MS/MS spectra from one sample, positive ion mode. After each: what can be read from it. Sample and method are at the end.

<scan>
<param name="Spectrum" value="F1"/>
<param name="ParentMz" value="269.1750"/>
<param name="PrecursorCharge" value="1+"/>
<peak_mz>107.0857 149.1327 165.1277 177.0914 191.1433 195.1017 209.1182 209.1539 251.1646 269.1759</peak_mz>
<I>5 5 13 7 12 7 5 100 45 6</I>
<annotation>"C8H11+" "C11H17+" "C11H17O+" "" "C13H19O+ (loss of C2H6O3)" "C11H15O3+ (loss of C4H10O)" "C12H17O3+ (loss of C3H8O)" "C13H21O2+ (loss of C2H4O2)" "C15H23O3+ (loss of H2O)" "precursor"</annotation>
</scan>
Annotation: Ion formula C15H25O4+; adduct and structure open. tR 8.1 min.

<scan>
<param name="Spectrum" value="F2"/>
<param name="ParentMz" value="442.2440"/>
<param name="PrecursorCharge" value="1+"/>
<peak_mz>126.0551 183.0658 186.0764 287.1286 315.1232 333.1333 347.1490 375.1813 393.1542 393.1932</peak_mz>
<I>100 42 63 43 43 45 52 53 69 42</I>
<annotation>"" "C9H11O4+" "C8H12NO4+" "" "" "" "C19H23O6+ (loss of C3H13NO2)" "C21H27O6+ (loss of CH9NO2)" "" ""</annotation>
</scan>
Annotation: Ion formula C22H36NO8+; adduct and structure open. tR 8.1 min.

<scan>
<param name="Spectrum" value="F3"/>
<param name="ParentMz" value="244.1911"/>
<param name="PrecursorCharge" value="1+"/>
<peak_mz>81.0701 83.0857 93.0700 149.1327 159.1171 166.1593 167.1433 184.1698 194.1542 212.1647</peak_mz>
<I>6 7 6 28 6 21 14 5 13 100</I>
<annotation>"C6H9+" "C6H11+" "C7H9+" "C11H17+ (loss of C2H9NO3)" "C12H15+ (loss of CH11NO3)" "C11H20N+ (loss of C2H6O3)" "C11H19O+ (loss of C2H7NO2)" "C11H22NO+ (loss of C2H4O2)" "C12H20NO+ (loss of CH6O2)" "C12H22NO2+ (loss of CH4O)"</annotation>
</scan>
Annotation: Likely formula C13H25NO3 ([M+H]+, ion C13H26NO3+). Likely class: Fatty Acyls. tR 8.1 min.

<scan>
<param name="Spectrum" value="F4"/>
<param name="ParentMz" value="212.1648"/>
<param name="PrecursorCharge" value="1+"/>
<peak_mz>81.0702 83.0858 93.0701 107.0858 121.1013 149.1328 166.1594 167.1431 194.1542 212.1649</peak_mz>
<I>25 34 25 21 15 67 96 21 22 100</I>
<annotation>"C6H9+" "C6H11+" "C7H9+" "C8H11+" "C9H13+ (loss of C3H9NO2)" "C11H17+ (loss of CH5NO2)" "C11H20N+ (loss of CH2O2)" "C11H19O+ (loss of CH3NO)" "C12H20NO+ (loss of H2O)" "precursor"</annotation>
</scan>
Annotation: Ion formula C12H22NO2+; adduct and structure open. tR 8.1 min.

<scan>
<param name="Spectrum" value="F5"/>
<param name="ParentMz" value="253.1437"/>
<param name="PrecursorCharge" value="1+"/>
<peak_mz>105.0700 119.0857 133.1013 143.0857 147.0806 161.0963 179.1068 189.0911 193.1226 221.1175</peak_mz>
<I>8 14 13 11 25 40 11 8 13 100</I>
<annotation>"C8H9+" "C9H11+" "C10H13+" "C11H11+" "C10H11O+" "C11H13O+ (loss of C3H8O3)" "C11H15O2+ (loss of C3H6O2)" "C12H13O2+ (loss of C2H8O2)" "C12H17O2+ (loss of C2H4O2)" "C13H17O3+ (loss of CH4O)"</annotation>
</scan>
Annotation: Ion formula C14H21O4+; adduct and structure open. tR 8.2 min.

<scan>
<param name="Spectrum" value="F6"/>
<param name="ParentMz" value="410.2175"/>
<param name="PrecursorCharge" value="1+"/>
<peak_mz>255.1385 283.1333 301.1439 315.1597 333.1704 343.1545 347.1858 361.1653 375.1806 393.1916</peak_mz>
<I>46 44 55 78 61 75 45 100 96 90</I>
<annotation>"" "C18H19O3+" "C18H21O4+" "C19H23O4+ (loss of C2H9NO3)" "C19H25O5+ (loss of C2H7NO2)" "C20H23O5+ (loss of CH9NO2)" "C20H27O5+ (loss of CH5NO2)" "C20H25O6+ (loss of CH7NO)" "C21H27O6+ (loss of H2O + NH3)" "C21H29O7+ (loss of NH3)"</annotation>
</scan>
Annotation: Ion formula C21H32NO7+; adduct and structure open. tR 8.2 min.

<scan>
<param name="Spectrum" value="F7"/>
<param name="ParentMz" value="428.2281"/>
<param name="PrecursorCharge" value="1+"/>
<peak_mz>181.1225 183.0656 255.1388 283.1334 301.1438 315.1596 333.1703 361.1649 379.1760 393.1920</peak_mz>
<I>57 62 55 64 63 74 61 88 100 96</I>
<annotation>"C11H17O2+" "C9H11O4+" "" "C18H19O3+" "C18H21O4+" "C19H23O4+" "C19H25O5+ (loss of C2H9NO3)" "C20H25O6+ (loss of CH9NO2)" "C20H27O7+ (loss of CH7NO)" "C21H29O7+ (loss of H2O + NH3)"</annotation>
</scan>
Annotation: Likely formula C21H30O8 ([M+NH4]+, ion C21H34NO8+). tR 8.2 min.

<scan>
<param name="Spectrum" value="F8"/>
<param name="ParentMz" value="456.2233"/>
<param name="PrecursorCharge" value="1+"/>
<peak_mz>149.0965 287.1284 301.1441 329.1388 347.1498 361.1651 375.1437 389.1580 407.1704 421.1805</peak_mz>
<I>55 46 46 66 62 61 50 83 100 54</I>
<annotation>"C10H13O+" "" "" "C19H21O5+" "C19H23O6+" "C20H25O6+ (loss of C2H9NO3)" "C20H23O7+ (loss of C2H11NO2)" "" "C21H27O8+ (loss of CH7NO)" ""</annotation>
</scan>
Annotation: Likely formula C22H30O9 ([M+NH4]+, ion C22H34NO9+). tR 8.3 min.

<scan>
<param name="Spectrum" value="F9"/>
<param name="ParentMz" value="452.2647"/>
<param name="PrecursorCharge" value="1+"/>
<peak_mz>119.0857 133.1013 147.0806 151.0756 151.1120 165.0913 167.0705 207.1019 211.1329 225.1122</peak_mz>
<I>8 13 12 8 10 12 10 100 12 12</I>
<annotation>"C9H11+" "C10H13+" "C10H11O+" "C9H11O2+" "C10H15O+" "C10H13O2+" "C9H11O3+" "C12H15O3+" "C12H19O3+" "C12H17O4+"</annotation>
</scan>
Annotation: Likely formula C24H34O7 ([M+NH4]+, ion C24H38NO7+). tR 8.3 min.

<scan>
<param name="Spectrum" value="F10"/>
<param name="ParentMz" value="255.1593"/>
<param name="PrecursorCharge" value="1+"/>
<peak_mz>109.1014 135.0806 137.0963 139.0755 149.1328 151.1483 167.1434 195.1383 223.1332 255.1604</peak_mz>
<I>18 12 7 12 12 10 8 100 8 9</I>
<annotation>"C8H13+" "C9H11O+" "C9H13O+" "C8H11O2+" "C11H17+" "C11H19+" "C11H19O+ (loss of C3H4O3)" "C12H19O2+ (loss of C2H4O2)" "C13H19O3+ (loss of CH4O)" "precursor"</annotation>
</scan>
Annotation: Ion formula C14H23O4+; adduct and structure open. tR 8.4 min.

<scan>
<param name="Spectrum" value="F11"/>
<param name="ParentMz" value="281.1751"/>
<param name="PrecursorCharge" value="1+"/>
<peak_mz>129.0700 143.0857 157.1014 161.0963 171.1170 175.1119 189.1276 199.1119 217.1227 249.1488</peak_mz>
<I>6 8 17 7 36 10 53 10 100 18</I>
<annotation>"C10H9+" "C11H11+" "" "C11H13O+" "C13H15+" "C12H15O+" "C13H17O+ (loss of C3H8O3)" "C14H15O+ (loss of C2H10O3)" "C14H17O2+ (loss of C2H8O2)" "C15H21O3+ (loss of CH4O)"</annotation>
</scan>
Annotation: Likely formula C16H24O4 ([M+H]+, ion C16H25O4+). tR 8.4 min.

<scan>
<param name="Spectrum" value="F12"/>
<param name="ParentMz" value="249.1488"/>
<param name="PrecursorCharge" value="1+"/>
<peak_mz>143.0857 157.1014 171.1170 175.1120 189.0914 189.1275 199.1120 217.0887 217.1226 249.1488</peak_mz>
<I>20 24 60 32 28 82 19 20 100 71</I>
<annotation>"C11H11+" "C12H13+ (loss of C3H8O3)" "C13H15+ (loss of C2H6O3)" "C12H15O+ (loss of C3H6O2)" "C12H13O2+ (loss of C3H8O)" "C13H17O+ (loss of C2H4O2)" "C14H15O+ (loss of CH6O2)" "" "C14H17O2+ (loss of CH4O)" "precursor"</annotation>
</scan>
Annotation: Ion formula C15H21O3+; adduct and structure open. Co-elutes with F11, which gives this ion as a fragment: possibly formed in the source. tR 8.4 min.

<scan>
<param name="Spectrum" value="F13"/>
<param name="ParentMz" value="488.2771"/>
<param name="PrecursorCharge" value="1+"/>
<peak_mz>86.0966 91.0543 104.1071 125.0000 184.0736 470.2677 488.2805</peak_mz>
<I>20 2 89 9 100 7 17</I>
<annotation>"C5H12N+" "" "C5H14NO+" "C2H6O4P+" "C5H15NO4P+" "C24H41NO6P+ (loss of H2O)" "precursor"</annotation>
</scan>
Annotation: [M+H]+ of LPC 16:4, C24H42NO7P (rule-based lipid annotation). The chain is known only by its carbons and double bonds. tR 8.5 min.

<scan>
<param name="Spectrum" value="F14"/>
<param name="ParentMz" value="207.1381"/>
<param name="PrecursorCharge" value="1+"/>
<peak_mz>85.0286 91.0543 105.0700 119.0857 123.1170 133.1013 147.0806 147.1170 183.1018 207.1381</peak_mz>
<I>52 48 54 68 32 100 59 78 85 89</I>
<annotation>"C4H5O2+" "C7H7+" "C8H9+" "C9H11+ (loss of C4H8O2)" "C9H15+ (loss of C4H4O2)" "C10H13+ (loss of C3H6O2)" "C10H11O+ (loss of C3H8O)" "C11H15+ (loss of C2H4O2)" "" "precursor"</annotation>
</scan>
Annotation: Ion formula C13H19O2+; adduct and structure open. tR 8.5 min.

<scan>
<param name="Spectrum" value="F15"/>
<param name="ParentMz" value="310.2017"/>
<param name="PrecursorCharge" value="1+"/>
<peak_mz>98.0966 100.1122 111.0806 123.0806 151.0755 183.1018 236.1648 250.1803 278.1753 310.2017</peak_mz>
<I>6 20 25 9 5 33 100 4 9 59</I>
<annotation>"C6H12N+" "C6H14N+" "C7H11O+" "C8H11O+" "C9H11O2+" "C10H15O3+" "C14H22NO2+ (loss of C3H6O2)" "" "C16H24NO3+ (loss of CH4O)" "precursor"</annotation>
</scan>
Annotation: Ion formula C17H28NO4+; adduct and structure open. tR 8.6 min.

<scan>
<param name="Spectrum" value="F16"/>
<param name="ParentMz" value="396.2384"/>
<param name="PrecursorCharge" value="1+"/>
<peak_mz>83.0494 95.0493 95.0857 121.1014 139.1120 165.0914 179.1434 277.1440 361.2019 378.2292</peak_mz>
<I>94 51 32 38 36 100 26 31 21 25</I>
<annotation>"C5H7O+" "C6H7O+" "C7H11+" "C9H13+" "C9H15O+" "C10H13O2+" "C12H19O+" "C16H21O4+" "C21H29O5+ (loss of H2O + NH3)" ""</annotation>
</scan>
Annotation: Ion formula C21H34NO6+; adduct and structure open. tR 8.6 min.

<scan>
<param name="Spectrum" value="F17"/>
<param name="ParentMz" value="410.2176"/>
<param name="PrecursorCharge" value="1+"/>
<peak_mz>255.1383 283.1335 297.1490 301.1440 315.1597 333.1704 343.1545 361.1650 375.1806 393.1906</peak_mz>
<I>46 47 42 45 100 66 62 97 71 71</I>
<annotation>"" "C18H19O3+" "C19H21O3+" "C18H21O4+" "C19H23O4+ (loss of C2H9NO3)" "C19H25O5+ (loss of C2H7NO2)" "C20H23O5+ (loss of CH9NO2)" "C20H25O6+ (loss of CH7NO)" "C21H27O6+ (loss of H2O + NH3)" "C21H29O7+ (loss of NH3)"</annotation>
</scan>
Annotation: Likely formula C21H28O7 ([M+NH4]+, ion C21H32NO7+). tR 8.6 min.

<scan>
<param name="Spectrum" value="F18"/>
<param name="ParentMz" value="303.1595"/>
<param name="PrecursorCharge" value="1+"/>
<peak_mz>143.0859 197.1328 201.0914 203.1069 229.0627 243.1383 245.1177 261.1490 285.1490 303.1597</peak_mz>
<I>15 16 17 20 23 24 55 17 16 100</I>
<annotation>"C11H11+" "C15H17+" "C13H13O2+" "C13H15O2+" "" "C16H19O2+ (loss of C2H4O2)" "C15H17O3+ (loss of C3H6O)" "C16H21O3+ (loss of C2H2O)" "C18H21O3+ (loss of H2O)" "precursor"</annotation>
</scan>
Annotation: Ion formula C18H23O4+; adduct and structure open. tR 8.7 min.

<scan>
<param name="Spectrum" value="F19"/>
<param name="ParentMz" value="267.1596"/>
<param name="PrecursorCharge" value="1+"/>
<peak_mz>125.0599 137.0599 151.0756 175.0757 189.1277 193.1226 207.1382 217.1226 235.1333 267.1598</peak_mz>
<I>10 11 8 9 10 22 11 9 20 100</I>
<annotation>"C7H9O2+" "C8H9O2+" "C9H11O2+" "" "C13H17O+ (loss of C2H6O3)" "C12H17O2+ (loss of C3H6O2)" "C13H19O2+ (loss of C2H4O2)" "C14H17O2+ (loss of CH6O2)" "C14H19O3+ (loss of CH4O)" "precursor"</annotation>
</scan>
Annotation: Ion formula C15H23O4+; adduct and structure open. tR 8.7 min.

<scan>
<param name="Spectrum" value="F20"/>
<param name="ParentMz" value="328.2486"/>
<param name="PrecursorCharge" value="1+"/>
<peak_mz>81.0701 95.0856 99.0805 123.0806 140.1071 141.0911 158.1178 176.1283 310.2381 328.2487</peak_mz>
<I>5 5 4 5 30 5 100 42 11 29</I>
<annotation>"" "" "" "C8H11O+" "C8H14NO+" "" "C8H16NO2+" "C8H18NO3+" "C18H32NO3+ (loss of H2O)" "precursor"</annotation>
</scan>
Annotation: C18H33NO4, [M+H]+: CC(C)CC1NC(=O)CCCCCCCC(C)OC(=O)CC1O or an isomer (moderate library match). tR 8.8 min.

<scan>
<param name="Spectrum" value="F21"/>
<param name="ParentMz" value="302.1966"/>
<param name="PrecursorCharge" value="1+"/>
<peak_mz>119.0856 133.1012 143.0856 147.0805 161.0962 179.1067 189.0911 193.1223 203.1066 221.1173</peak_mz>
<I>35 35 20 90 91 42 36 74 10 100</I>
<annotation>"C9H11+" "C10H13+" "C11H11+" "C10H11O+" "C11H13O+" "" "C12H13O2+" "C12H17O2+" "C13H15O2+ (loss of C2H13NO3)" "C13H17O3+ (loss of C2H11NO2)"</annotation>
</scan>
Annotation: Likely formula C15H24O5 ([M+NH4]+, ion C15H28NO5+). tR 8.8 min.
Structure candidates for C15H24O5 [M+NH4]+, most likely first: 0.10 methyl (5Z,8E)-8-acetyl-10,10-dimethoxydeca-5,8-dienoate, COC(=O)CCCC=CCC(=CC(OC)OC)C(C)=O | 0.90 something else

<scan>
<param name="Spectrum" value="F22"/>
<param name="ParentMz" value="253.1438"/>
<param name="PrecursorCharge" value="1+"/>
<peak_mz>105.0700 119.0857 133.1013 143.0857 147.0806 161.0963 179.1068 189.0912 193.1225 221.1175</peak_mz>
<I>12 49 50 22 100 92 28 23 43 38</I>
<annotation>"C8H9+" "C9H11+" "C10H13+" "C11H11+" "C10H11O+" "C11H13O+ (loss of C3H8O3)" "C11H15O2+ (loss of C3H6O2)" "C12H13O2+ (loss of C2H8O2)" "C12H17O2+ (loss of C2H4O2)" "C13H17O3+ (loss of CH4O)"</annotation>
</scan>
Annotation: Ion formula C14H21O4+; adduct and structure open. tR 8.8 min.

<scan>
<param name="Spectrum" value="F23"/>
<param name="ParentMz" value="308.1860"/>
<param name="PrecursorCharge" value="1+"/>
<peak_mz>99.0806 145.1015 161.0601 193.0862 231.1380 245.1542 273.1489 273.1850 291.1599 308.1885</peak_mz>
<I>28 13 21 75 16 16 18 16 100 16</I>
<annotation>"C6H11O+" "C11H13+" "C10H9O2+" "C11H13O3+" "C15H19O2+ (loss of C2H7NO2)" "C16H21O2+ (loss of CH5NO2)" "C17H21O3+ (loss of H2O + NH3)" "" "C17H23O4+ (loss of NH3)" "precursor"</annotation>
</scan>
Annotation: Likely formula C17H22O4 ([M+NH4]+, ion C17H26NO4+). tR 8.8 min.

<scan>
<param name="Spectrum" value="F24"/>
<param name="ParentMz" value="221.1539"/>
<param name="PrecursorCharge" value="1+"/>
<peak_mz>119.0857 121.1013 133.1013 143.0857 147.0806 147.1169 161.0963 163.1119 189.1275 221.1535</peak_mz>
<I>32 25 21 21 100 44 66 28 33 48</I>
<annotation>"C9H11+" "C9H13+" "C10H13+ (loss of C4H8O2)" "C11H11+ (loss of C3H10O2)" "C10H11O+ (loss of C4H10O)" "C11H15+ (loss of C3H6O2)" "C11H13O+ (loss of C3H8O)" "C11H15O+ (loss of C3H6O)" "C13H17O+ (loss of CH4O)" "precursor"</annotation>
</scan>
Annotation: Ion formula C14H21O2+; adduct and structure open. tR 8.8 min.

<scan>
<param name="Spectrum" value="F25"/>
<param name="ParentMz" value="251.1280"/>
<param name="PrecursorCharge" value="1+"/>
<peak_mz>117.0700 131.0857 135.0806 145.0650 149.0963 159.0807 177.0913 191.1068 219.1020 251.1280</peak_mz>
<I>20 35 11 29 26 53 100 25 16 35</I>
<annotation>"C9H9+" "C10H11+" "C9H11O+" "C10H9O+" "C10H13O+" "C11H11O+ (loss of C3H8O3)" "C11H13O2+ (loss of C3H6O2)" "C12H15O2+ (loss of C2H4O2)" "C13H15O3+ (loss of CH4O)" "precursor"</annotation>
</scan>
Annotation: Ion formula C14H19O4+; adduct and structure open. tR 8.9 min.

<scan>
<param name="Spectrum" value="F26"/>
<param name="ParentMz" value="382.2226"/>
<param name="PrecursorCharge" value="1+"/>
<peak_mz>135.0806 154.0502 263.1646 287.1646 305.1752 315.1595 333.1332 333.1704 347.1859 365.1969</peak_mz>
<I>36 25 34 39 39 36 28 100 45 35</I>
<annotation>"C9H11O+" "C7H8NO3+" "C16H23O3+" "C18H23O3+ (loss of C2H9NO3)" "C18H25O4+ (loss of C2H7NO2)" "C19H23O4+ (loss of CH9NO2)" "" "C19H25O5+ (loss of CH7NO)" "C20H27O5+ (loss of H2O + NH3)" "C20H29O6+ (loss of NH3)"</annotation>
</scan>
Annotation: Ion formula C20H32NO6+; adduct and structure open. tR 8.9 min.

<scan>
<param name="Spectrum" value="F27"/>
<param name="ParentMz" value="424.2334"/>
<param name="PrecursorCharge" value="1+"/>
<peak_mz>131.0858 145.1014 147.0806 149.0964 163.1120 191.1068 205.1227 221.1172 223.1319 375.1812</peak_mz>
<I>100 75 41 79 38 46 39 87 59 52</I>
<annotation>"C10H11+" "C11H13+" "C10H11O+" "C10H13O+" "C11H15O+" "C12H15O2+" "C13H17O2+" "C13H17O3+" "" "C21H27O6+ (loss of CH7NO)"</annotation>
</scan>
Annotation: Likely formula C22H30O7 ([M+NH4]+, ion C22H34NO7+). tR 8.9 min.

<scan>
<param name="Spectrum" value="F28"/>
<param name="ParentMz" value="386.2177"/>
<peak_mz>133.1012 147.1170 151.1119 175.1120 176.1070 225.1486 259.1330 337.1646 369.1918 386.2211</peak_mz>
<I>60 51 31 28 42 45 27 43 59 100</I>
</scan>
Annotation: Unassigned. tR 8.9 min.

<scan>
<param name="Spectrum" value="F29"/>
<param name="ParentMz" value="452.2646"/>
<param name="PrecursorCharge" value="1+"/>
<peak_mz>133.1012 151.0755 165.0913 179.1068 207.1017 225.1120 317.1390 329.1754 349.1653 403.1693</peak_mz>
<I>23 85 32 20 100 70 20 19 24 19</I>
<annotation>"C10H13+" "C9H11O2+" "C10H13O2+" "C11H15O2+" "C12H15O3+" "C12H17O4+" "" "" "C19H25O6+" ""</annotation>
</scan>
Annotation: Likely formula C24H34O7 ([M+NH4]+, ion C24H38NO7+). tR 8.9 min.

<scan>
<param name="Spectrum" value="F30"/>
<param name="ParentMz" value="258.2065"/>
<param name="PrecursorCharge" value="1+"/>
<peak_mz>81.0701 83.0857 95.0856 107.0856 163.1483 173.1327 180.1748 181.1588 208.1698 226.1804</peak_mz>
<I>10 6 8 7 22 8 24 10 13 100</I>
<annotation>"C6H9+" "C6H11+" "C7H11+" "C8H11+" "C12H19+ (loss of C2H9NO3)" "C13H17+ (loss of CH11NO3)" "C12H22N+ (loss of C2H6O3)" "C12H21O+ (loss of C2H7NO2)" "C13H22NO+ (loss of CH6O2)" "C13H24NO2+ (loss of CH4O)"</annotation>
</scan>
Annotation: Ion formula C14H28NO3+; adduct and structure open. Likely class: Fatty Acyls. tR 8.9 min.

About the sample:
Source given for the study: Ocean Environmental Samples
Instrument: Q Exactive
This injection: method: Q Exactive; setting: ocean, CCE P2107 cruise
Data set: 220420 CCEP2107JA EnvMetabOrbi
Keywords: Ocean
